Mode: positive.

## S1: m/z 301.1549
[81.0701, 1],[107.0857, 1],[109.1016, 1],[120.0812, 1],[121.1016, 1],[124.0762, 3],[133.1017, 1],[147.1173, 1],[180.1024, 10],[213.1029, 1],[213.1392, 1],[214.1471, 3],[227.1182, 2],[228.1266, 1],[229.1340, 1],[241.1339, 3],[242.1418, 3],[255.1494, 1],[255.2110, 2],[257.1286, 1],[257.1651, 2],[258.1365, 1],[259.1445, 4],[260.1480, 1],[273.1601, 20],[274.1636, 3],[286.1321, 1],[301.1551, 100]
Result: Ion formula C17H21N2O3+; adduct and structure open. Possibly formed in the source. Confidence 0.98. It comes off at 3.5 min.
Peak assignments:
301.1551 precursor
273.1601 C16H21N2O2+ (CO lost)
259.1445 C15H19N2O2+ (C2H2O lost)
257.1651 C16H21N2O+ (CO2 lost)
257.1286 C15H17N2O2+ (C2H4O lost)
242.1418 C15H18N2O+•
241.1339 C15H17N2O+ (C2H4O2 lost)
227.1182 C14H15N2O+ (C3H6O2 lost)
214.1471 C14H18N2+•
213.1029 C13H13N2O+ (C4H8O2 lost)
180.1024 C10H14NO2+
147.1173 C11H15+
133.1017 C10H13+
124.0762 C7H10NO+
121.1016 C9H13+
120.0812 C8H10N+
109.1016 C8H13+

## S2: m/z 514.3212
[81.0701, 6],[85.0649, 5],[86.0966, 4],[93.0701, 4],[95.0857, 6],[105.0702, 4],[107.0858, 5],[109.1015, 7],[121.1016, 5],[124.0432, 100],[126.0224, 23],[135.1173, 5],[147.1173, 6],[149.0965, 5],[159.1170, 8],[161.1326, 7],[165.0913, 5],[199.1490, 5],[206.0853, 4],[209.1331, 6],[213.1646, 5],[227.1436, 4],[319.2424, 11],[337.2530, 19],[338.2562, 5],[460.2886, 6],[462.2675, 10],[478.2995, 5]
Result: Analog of taurohyocholic acid (CC(CCC(=O)NCCS(=O)(=O)O)C1CCC2C3C(O)C(O)C4CC(O)CCC4(C)C3CCC12C); mass difference -1.9793, +CH2 -O. That gives C27H47NO6S ([M+H]+). The scaffold is a hypothesis. It comes off at 3.5 min.
Peak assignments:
337.2530 C24H33O+
319.2424 C24H31+
227.1436 C16H19O+
213.1646 C16H21+
209.1331 C16H17+
206.0853 C8H16NO3S+
199.1490 C15H19+
161.1326 C12H17+
159.1170 C12H15+
147.1173 C11H15+
135.1173 C10H15+
126.0224 C2H8NO3S+
124.0432 C3H10NO2S+
121.1016 C9H13+
109.1015 C8H13+
107.0858 C8H11+
105.0702 C8H9+
95.0857 C7H11+
93.0701 C7H9+
85.0649 C5H9O+
81.0701 C6H9+

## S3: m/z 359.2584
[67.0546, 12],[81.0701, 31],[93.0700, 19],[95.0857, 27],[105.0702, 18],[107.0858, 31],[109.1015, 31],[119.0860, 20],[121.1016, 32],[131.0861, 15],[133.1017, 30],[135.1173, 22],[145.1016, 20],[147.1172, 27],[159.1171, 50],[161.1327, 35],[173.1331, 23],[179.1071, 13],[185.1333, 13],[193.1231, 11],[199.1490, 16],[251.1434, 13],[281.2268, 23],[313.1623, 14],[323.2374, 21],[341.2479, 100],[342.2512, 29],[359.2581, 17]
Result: Level 3: related to the [M+H-H2O]+ ion of Deoxycholic acid, CC(CCC(=O)O)C1CCC2C3CCC4CC(O)CCC4(C)C3CC(O)C12C, with -CH4 (-16.0313 Da). That gives C23H35O3+. Treat the relationship as a lead only. It comes off at 3.5 min.
Peak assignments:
359.2581 precursor
341.2479 C23H33O2+ (H2O lost)
323.2374 C23H31O+ (2 H2O lost)
199.1490 C15H19+
193.1231 C12H17O2+
185.1333 C14H17+
173.1331 C13H17+
161.1327 C12H17+
159.1171 C12H15+
147.1172 C11H15+
145.1016 C11H13+
135.1173 C10H15+
133.1017 C10H13+
131.0861 C10H11+
121.1016 C9H13+
119.0860 C9H11+
109.1015 C8H13+
107.0858 C8H11+
105.0702 C8H9+
95.0857 C7H11+
93.0700 C7H9+
81.0701 C6H9+
67.0546 C5H7+

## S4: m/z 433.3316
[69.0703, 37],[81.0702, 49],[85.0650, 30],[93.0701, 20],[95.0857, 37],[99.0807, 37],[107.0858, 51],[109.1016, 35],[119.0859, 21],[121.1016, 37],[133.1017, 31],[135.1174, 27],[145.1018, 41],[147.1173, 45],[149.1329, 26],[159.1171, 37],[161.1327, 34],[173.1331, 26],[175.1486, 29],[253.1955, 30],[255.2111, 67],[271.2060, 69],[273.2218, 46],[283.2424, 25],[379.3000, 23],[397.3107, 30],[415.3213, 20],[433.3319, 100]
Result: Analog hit: 24-oxocholesterol (LMST01010133) | CC(C)C(=O)CCC(C)C1CCC2C3CC=C4CC(O)CCC4(C)C3CCC12C | [M+H]+ | delta +31.9898 | +O2. That gives C27H44O4 ([M+H]+). The formula is firmer than the structure. It comes off at 3.5 min.
Peak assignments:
433.3319 precursor
415.3213 C27H43O3+ (H2O lost)
397.3107 C27H41O2+ (2 H2O lost)
283.2424 C21H31+
273.2218 C19H29O+
271.2060 C19H27O+
255.2111 C19H27+
175.1486 C13H19+
173.1331 C13H17+
161.1327 C12H17+
159.1171 C12H15+
149.1329 C11H17+
147.1173 C11H15+
145.1018 C11H13+
135.1174 C10H15+
133.1017 C10H13+
121.1016 C9H13+
119.0859 C9H11+
109.1016 C8H13+
107.0858 C8H11+
95.0857 C7H11+
93.0701 C7H9+
81.0702 C6H9+
69.0703 C5H9+

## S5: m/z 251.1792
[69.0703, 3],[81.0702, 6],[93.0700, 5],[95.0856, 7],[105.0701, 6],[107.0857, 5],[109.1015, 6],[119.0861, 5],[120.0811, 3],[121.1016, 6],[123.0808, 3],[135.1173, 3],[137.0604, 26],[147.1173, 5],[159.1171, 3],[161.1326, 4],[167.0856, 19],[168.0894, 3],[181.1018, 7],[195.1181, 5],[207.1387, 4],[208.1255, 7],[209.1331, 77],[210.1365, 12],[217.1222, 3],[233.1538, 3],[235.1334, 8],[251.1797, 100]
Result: Ion formula C19H23+; adduct and structure open. Possibly formed in the source. Confidence 0.93. It comes off at 3.5 min.
Peak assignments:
251.1797 precursor
209.1331 C16H17+ (C3H6 lost)
195.1181 C15H15+ (C4H8 lost)
181.1018 C14H13+ (C5H10 lost)
167.0856 C13H11+ (C6H12 lost)
161.1326 C12H17+ (C7H6 lost)
159.1171 C12H15+ (C7H8 lost)
147.1173 C11H15+
135.1173 C10H15+
121.1016 C9H13+
119.0861 C9H11+
109.1015 C8H13+
107.0857 C8H11+
105.0701 C8H9+
95.0856 C7H11+
93.0700 C7H9+
81.0702 C6H9+
69.0703 C5H9+

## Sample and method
Species: Mus musculus
Mass spectrometer: Q Exactive
Material: feces
Data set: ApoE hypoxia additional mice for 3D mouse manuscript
